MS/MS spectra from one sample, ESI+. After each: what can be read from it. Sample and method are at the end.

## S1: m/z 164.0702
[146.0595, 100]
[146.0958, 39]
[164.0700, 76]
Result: The ion is C9H10NO2+. (p = 0.99). Observed at 2.1 min.
Assigned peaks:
146.0595: C9H8NO+
164.0700: C9H10NO2+ (precursor)
Chance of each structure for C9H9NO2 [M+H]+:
3-hydroxy-3-methyloxindole, CC1(O)C(=O)Nc2ccccc21 (0.22)
other (0.78)

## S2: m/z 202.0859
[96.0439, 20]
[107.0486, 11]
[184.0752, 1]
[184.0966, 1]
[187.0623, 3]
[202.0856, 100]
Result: Ion formula probably C12H12NO2+. (p = 0.83). Observed at 2.3 min.
Assigned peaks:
96.0439: C5H6NO+
107.0486: C7H7O+
187.0623: C11H9NO2+•
202.0856: C12H12NO2+ (precursor)
Chance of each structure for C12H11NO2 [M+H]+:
1-[(4-hydroxyphenyl)methyl]pyrrole-2-carbaldehyde, O=Cc1cccn1Cc1ccc(O)cc1 (0.06)
4-(pyridin-3-yloxymethyl)phenol, Oc1ccc(COc2cccnc2)cc1 (0.06)
1-[(4-hydroxyphenyl)methyl]pyridin-4-one, O=c1ccn(Cc2ccc(O)cc2)cc1 (0.03)
other (0.85)

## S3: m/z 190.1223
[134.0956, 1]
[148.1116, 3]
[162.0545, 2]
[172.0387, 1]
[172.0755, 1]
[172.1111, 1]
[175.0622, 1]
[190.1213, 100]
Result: The ion is C12H16NO+. (p = 0.92). Observed at 2.4 min.
Assigned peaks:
134.0956: C9H12N+
148.1116: C10H14N+
172.1111: C12H14N+
190.1213: C12H16NO+ (precursor)

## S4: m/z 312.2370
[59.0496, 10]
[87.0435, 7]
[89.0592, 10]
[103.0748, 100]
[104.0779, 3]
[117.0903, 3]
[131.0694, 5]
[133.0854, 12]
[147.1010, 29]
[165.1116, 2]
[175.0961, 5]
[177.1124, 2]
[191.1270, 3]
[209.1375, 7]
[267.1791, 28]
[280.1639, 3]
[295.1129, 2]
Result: C14H34NO6+; most likely C14H30O6 as [M+NH4]+. No structure assigned. (p = 0.91). Observed at 3.5 min.
Assigned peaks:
59.0496: C3H7O+
87.0435: C4H7O2+
89.0592: C4H9O2+
103.0748: C5H11O2+
131.0694: C6H11O3+
133.0854: C6H13O3+
147.1010: C7H15O3+
209.1375: C9H21O5+
267.1791: C12H27O6+

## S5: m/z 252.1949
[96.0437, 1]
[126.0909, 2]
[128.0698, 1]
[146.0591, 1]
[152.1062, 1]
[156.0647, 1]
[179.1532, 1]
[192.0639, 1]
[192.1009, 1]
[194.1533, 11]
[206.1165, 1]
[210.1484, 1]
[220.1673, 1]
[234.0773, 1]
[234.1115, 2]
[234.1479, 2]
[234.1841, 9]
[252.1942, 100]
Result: The ion is C15H26NO2+. (p = 1.00). Observed at 3.7 min.
Assigned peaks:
96.0437: C5H6NO+
126.0909: C7H12NO+
128.0698: C6H10NO2+
152.1062: C9H14NO+
194.1533: C12H20NO+
210.1484: C12H20NO2+
234.1841: C15H24NO+
252.1942: C15H26NO2+ (precursor)

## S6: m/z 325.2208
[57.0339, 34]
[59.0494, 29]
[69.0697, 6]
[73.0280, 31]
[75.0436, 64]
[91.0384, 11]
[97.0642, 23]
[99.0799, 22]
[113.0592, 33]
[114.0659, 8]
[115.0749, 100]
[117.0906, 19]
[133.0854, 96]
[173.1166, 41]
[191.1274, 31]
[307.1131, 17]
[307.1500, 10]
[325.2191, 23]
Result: C15H33O7+; most likely C15H32O7 as [M+H]+. No structure assigned. (p = 0.96). Observed at 3.9 min.
Assigned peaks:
57.0339: C3H5O+
59.0494: C3H7O+
69.0697: C5H9+
73.0280: C3H5O2+
75.0436: C3H7O2+
91.0384: C3H7O3+
97.0642: C6H9O+
99.0799: C6H11O+
113.0592: C6H9O2+
115.0749: C6H11O2+
117.0906: C6H13O2+
133.0854: C6H13O3+
173.1166: C9H17O3+
191.1274: C9H19O4+
325.2191: C15H33O7+ (precursor)
Chance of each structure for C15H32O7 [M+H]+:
CC(O)COCC(COCC(C)OCC(C)O)OCC(C)O (0.12)
CC(O)COC(C)COCC(O)COC(C)COC(C)CO (0.05)
other (0.83)

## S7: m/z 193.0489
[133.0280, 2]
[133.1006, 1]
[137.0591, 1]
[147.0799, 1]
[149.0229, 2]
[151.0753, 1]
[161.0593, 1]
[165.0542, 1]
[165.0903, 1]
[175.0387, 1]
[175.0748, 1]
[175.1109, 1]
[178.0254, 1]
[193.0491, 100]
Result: The ion is C10H9O4+. (p = 0.93). Observed at 4.0 min.
Assigned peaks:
133.0280: C8H5O2+
137.0591: C8H9O2+
149.0229: C8H5O3+
165.0542: C9H9O3+
175.0387: C10H7O3+
178.0254: C9H6O4+•
193.0491: C10H9O4+ (precursor)

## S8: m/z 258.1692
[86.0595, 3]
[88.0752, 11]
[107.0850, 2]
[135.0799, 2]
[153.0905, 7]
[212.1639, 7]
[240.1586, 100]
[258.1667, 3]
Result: C13H24NO4+; most likely C13H23NO4 as [M+H]+. No structure assigned. (p = 0.95). Observed at 4.7 min.
Assigned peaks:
88.0752: C4H10NO+
153.0905: C9H13O2+
212.1639: C12H22NO2+
240.1586: C13H22NO3+
258.1667: C13H24NO4+ (precursor)
Chance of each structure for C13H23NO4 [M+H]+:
O=C(O)CCCCCCCC(=O)N1CCOCC1 (in silico) (0.20)
other (0.80)

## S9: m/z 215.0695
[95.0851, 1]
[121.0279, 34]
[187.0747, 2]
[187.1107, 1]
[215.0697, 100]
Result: The ion is C13H11O3+. (p = 1.00). Observed at 4.8 min.
Assigned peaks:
121.0279: C7H5O2+
187.0747: C12H11O2+
215.0697: C13H11O3+ (precursor)

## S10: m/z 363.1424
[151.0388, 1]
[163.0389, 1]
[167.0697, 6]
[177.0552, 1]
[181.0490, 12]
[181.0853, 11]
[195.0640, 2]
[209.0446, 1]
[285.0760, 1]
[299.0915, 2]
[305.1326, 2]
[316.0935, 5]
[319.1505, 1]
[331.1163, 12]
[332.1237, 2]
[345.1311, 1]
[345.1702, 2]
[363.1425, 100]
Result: C19H23O7+; most likely C19H22O7 as [M+H]+. No structure assigned. (p = 0.80). Observed at 4.9 min.
Assigned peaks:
151.0388: C8H7O3+
163.0389: C9H7O3+
167.0697: C9H11O3+
181.0490: C9H9O4+
181.0853: C10H13O3+
195.0640: C10H11O4+
209.0446: C10H9O5+
316.0935: C17H16O6+•
331.1163: C18H19O6+
332.1237: C18H20O6+•
345.1311: C19H21O6+
363.1425: C19H23O7+ (precursor)

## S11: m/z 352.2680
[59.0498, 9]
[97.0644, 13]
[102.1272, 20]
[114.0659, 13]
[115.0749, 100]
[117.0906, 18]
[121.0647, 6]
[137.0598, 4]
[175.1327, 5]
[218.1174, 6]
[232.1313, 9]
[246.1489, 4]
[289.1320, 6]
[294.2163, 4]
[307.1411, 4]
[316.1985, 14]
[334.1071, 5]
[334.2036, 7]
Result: The ion is C17H38NO6+. (p = 0.95). Observed at 5.1 min.
Assigned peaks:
59.0498: C3H7O+
97.0644: C6H9O+
115.0749: C6H11O2+
117.0906: C6H13O2+
121.0647: C8H9O+
137.0598: C8H9O2+
175.1327: C9H19O3+

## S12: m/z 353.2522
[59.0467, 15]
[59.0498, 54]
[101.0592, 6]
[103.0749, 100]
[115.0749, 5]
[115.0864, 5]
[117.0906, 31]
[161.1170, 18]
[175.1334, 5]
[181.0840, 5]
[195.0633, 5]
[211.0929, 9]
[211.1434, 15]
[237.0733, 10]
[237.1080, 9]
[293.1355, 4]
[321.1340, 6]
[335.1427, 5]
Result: C17H37O7+; most likely C17H36O7 as [M+H]+. No structure assigned. (p = 0.98). Observed at 5.2 min.
Assigned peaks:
59.0498: C3H7O+
101.0592: C5H9O2+
103.0749: C5H11O2+
115.0749: C6H11O2+
117.0906: C6H13O2+
161.1170: C8H17O3+
Chance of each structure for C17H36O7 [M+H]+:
CC(O)COC(C)COC(C)COC(C)COC(C)COC(C)O (0.09)
CC(O)COC(C)COC(C)COC(C)COC(C)COCCO (in silico) (0.03)
other (0.88)

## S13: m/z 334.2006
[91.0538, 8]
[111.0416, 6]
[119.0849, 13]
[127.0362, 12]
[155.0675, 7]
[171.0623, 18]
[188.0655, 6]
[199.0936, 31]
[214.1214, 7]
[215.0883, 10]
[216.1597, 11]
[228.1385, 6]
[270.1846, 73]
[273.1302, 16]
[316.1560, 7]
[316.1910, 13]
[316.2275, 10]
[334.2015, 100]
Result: The ion is C19H28NO4+. (p = 0.95). Observed at 5.4 min.
Assigned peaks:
91.0538: C7H7+
119.0849: C9H11+
214.1214: C14H16NO+
216.1597: C11H22NO3+
270.1846: C18H24NO+
334.2015: C19H28NO4+ (precursor)
Chance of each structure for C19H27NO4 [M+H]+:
Drotebanol, COc1ccc2c(c1OC)C13CCN(C)C(C2)C1(O)CCC(O)C3 (0.25)
other (0.75)

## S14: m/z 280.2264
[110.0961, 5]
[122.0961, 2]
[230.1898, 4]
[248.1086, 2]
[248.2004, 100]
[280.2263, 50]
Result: C17H30NO2+; most likely C17H29NO2 as [M+H]+. No structure assigned. (p = 0.76). Observed at 5.4 min.
Assigned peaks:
110.0961: C7H12N+
248.2004: C16H26NO+
280.2263: C17H30NO2+ (precursor)

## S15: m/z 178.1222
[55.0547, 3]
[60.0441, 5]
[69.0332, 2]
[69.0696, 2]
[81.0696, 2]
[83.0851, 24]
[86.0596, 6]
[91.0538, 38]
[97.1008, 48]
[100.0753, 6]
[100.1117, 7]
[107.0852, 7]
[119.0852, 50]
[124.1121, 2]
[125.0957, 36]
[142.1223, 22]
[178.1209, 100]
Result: C11H16NO+; most likely C11H15NO as [M+H]+. No structure assigned. (p = 0.76). Observed at 5.7 min.
Assigned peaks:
55.0547: C4H7+
60.0441: C2H6NO+
69.0332: C4H5O+
81.0696: C6H9+
83.0851: C6H11+
86.0596: C4H8NO+
91.0538: C7H7+
97.1008: C7H13+
100.0753: C5H10NO+
107.0852: C8H11+
119.0852: C9H11+
125.0957: C8H13O+
178.1209: C11H16NO+ (precursor)
Chance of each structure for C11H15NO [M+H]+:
CC(=O)NC(C)Cc1ccccc1 (0.24)
other (0.76)

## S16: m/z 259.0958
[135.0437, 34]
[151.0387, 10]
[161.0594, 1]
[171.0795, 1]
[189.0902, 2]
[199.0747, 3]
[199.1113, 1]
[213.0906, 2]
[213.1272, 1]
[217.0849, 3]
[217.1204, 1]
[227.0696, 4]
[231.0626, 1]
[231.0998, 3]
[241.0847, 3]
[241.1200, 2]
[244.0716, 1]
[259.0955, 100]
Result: The ion is C15H15O4+. (p = 1.00). Observed at 5.8 min.
Assigned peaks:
135.0437: C8H7O2+
151.0387: C8H7O3+
189.0902: C12H13O2+
199.0747: C13H11O2+
213.0906: C14H13O2+
217.0849: C13H13O3+
227.0696: C14H11O3+
241.0847: C15H13O3+
259.0955: C15H15O4+ (precursor)

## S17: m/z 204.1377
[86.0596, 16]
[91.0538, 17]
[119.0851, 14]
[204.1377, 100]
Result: The ion is C13H18NO+. (p = 1.00). Observed at 5.8 min.
Assigned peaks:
86.0596: C4H8NO+
91.0538: C7H7+
119.0851: C9H11+
204.1377: C13H18NO+ (precursor)
Chance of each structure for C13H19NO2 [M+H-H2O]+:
4-(1-phenylpropan-2-ylamino)butanoic acid, CC(Cc1ccccc1)NCCCC(=O)O (in silico) (0.11)
other (0.89)

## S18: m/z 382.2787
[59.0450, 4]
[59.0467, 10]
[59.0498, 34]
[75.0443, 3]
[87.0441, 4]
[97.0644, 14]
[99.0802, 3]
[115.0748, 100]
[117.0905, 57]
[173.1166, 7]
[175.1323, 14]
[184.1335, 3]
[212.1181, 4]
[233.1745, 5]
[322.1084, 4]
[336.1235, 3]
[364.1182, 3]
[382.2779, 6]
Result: C18H40NO7+; most likely C18H36O7 as [M+NH4]+. No structure assigned. (p = 0.94). Observed at 5.9 min.
Assigned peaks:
59.0498: C3H7O+
97.0644: C6H9O+
115.0748: C6H11O2+
117.0905: C6H13O2+
173.1166: C9H17O3+
175.1323: C9H19O3+
233.1745: C12H25O4+
382.2779: C18H40NO7+ (precursor)
Chance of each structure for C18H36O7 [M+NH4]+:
CC(O)COC(C)COC(C)COC(C)COC(C)COCC1CO1 (in silico) (0.07)
CC(O)COC(C)COCC(C)OCC(C)OCC1COC(C)(C)O1 (0.04)
CC(=O)COCC(C)OCC(C)OCC(C)OCC(C)OCC(C)O (in silico) (0.03)
other (0.86)

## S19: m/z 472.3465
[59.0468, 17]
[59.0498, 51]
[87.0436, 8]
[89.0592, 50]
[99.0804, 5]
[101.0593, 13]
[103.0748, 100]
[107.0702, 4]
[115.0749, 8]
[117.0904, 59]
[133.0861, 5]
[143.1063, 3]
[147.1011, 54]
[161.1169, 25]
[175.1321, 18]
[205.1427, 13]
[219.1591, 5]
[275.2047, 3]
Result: C22H50NO9+; most likely C22H46O9 as [M+NH4]+. No structure assigned. (p = 0.90). Observed at 6.0 min.
Assigned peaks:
59.0498: C3H7O+
87.0436: C4H7O2+
89.0592: C4H9O2+
99.0804: C6H11O+
101.0593: C5H9O2+
103.0748: C5H11O2+
107.0702: C4H11O3+
115.0749: C6H11O2+
117.0904: C6H13O2+
133.0861: C6H13O3+
147.1011: C7H15O3+
161.1169: C8H17O3+
175.1321: C9H19O3+
205.1427: C10H21O4+
219.1591: C11H23O4+

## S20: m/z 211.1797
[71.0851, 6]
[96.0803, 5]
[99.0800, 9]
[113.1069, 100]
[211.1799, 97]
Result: The ion is C12H23N2O+. (p = 1.00). Observed at 6.1 min.
Assigned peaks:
71.0851: C5H11+
96.0803: C6H10N+
99.0800: C6H11O+
113.1069: C6H13N2+
211.1799: C12H23N2O+ (precursor)

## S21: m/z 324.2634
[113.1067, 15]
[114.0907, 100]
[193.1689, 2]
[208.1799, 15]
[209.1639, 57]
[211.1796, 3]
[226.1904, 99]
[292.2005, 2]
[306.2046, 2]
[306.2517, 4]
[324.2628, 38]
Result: C18H34N3O2+; most likely C18H33N3O2 as [M+H]+. No structure assigned. (p = 0.76). Observed at 6.2 min.
Assigned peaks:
113.1067: C6H13N2+
114.0907: C6H12NO+
208.1799: C12H22N3+
209.1639: C12H21N2O+
226.1904: C12H24N3O+
324.2628: C18H34N3O2+ (precursor)
Chance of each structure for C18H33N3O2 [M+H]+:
CCCCCC(=O)NCCCCCC(=O)NCCCCCC#N (in silico) (0.10)
other (0.90)

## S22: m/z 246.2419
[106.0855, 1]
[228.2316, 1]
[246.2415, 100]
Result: The ion is C14H32NO2+. (p = 1.00). Observed at 6.2 min.
Assigned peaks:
228.2316: C14H30NO+
246.2415: C14H32NO2+ (precursor)

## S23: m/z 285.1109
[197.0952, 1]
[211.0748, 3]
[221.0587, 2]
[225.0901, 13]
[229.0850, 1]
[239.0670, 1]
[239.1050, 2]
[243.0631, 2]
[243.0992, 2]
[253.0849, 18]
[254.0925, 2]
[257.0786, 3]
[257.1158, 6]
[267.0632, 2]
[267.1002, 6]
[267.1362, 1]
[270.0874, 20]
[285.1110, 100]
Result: The ion is C17H17O4+. (p = 1.00). Observed at 6.3 min.
Assigned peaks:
197.0952: C14H13O+
211.0748: C14H11O2+
221.0587: C15H9O2+
225.0901: C15H13O2+
229.0850: C14H13O3+
239.1050: C16H15O2+
253.0849: C16H13O3+
257.1158: C16H17O3+
267.1002: C17H15O3+
270.0874: C16H14O4+•
285.1110: C17H17O4+ (precursor)

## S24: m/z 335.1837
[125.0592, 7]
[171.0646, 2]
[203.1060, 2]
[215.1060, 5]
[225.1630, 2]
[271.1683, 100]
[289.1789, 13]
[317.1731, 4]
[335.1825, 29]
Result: Ion formula probably C19H27O5+. (p = 0.74). Observed at 6.4 min.
Assigned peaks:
125.0592: C7H9O2+
215.1060: C14H15O2+
271.1683: C18H23O2+
289.1789: C18H25O3+
335.1825: C19H27O5+ (precursor)

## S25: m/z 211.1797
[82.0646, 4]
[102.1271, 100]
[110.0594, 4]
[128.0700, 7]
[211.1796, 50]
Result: The ion is C12H23N2O+. (p = 1.00). Observed at 6.6 min.
Assigned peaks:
102.1271: C6H16N+
211.1796: C12H23N2O+ (precursor)

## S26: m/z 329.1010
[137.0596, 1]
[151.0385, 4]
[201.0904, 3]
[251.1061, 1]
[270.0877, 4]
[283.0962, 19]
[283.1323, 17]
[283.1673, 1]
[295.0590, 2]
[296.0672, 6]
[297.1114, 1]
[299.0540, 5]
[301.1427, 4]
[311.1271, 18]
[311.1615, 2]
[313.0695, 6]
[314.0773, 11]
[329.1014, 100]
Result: C18H17O6+; most likely C18H16O6 as [M+H]+. No structure assigned. (p = 0.96). Observed at 7.2 min.
Assigned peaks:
137.0596: C8H9O2+
151.0385: C8H7O3+
201.0904: C13H13O2+
251.1061: C17H15O2+
270.0877: C16H14O4+•
283.0962: C17H15O4+
295.0590: C17H11O5+
296.0672: C17H12O5+•
299.0540: C16H11O6+
313.0695: C17H13O6+
314.0773: C17H14O6+•
329.1014: C18H17O6+ (precursor)

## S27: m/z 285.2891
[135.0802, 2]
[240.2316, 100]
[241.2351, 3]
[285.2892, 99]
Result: N-[3-(Dimethylamino)propyl]dodecanamide, CCCCCCCCCCCC(=O)NCCCN(C)C or a close isomer (C17H36N2O, [M+H]+). (p = 0.93). Observed at 7.5 min.
Assigned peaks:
240.2316: C15H30NO+
285.2892: C17H37N2O+ (precursor)
Chance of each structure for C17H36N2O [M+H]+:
N-[3-(Dimethylamino)propyl]dodecanamide, CCCCCCCCCCCC(=O)NCCCN(C)C (0.44)
other (0.56)

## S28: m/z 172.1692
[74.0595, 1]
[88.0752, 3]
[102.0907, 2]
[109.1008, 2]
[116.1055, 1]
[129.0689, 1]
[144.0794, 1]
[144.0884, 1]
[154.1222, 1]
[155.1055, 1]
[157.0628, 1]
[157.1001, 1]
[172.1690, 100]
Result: C10H22NO+; most likely C10H21NO as [M+H]+. No structure assigned. (p = 0.94). Observed at 7.9 min.
Assigned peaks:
74.0595: C3H8NO+
88.0752: C4H10NO+
102.0907: C5H12NO+
109.1008: C8H13+
172.1690: C10H22NO+ (precursor)
Chance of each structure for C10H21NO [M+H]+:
Decanamide, CCCCCCCCCC(N)=O (0.16)
other (0.84)

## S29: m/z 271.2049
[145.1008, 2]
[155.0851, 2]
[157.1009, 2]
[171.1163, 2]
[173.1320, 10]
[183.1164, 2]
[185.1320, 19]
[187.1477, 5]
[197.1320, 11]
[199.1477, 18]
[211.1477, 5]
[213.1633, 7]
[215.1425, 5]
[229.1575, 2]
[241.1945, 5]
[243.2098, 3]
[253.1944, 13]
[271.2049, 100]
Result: The ion is C19H27O+. (p = 1.00). Observed at 8.3 min.
Assigned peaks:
145.1008: C11H13+
155.0851: C12H11+
157.1009: C12H13+
171.1163: C13H15+
173.1320: C13H17+
183.1164: C14H15+
185.1320: C14H17+
187.1477: C14H19+
197.1320: C15H17+
199.1477: C15H19+
211.1477: C16H19+
213.1633: C16H21+
215.1425: C15H19O+
229.1575: C16H21O+
241.1945: C18H25+
243.2098: C18H27+
253.1944: C19H25+
271.2049: C19H27O+ (precursor)

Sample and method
Source given for the study: environmental samples
MS platform: LTQ Orbitrap Elite
Preparation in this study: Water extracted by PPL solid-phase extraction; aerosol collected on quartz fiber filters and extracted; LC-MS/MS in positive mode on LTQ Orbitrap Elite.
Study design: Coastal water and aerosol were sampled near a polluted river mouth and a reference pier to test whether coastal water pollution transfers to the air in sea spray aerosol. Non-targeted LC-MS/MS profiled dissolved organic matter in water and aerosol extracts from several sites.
Material: aerosol
Setting: coastal air
Method: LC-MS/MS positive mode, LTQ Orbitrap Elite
Latitude and longitude as deposited: 32.58 N, 117.13 W
Site: Imperial Beach
Dataset: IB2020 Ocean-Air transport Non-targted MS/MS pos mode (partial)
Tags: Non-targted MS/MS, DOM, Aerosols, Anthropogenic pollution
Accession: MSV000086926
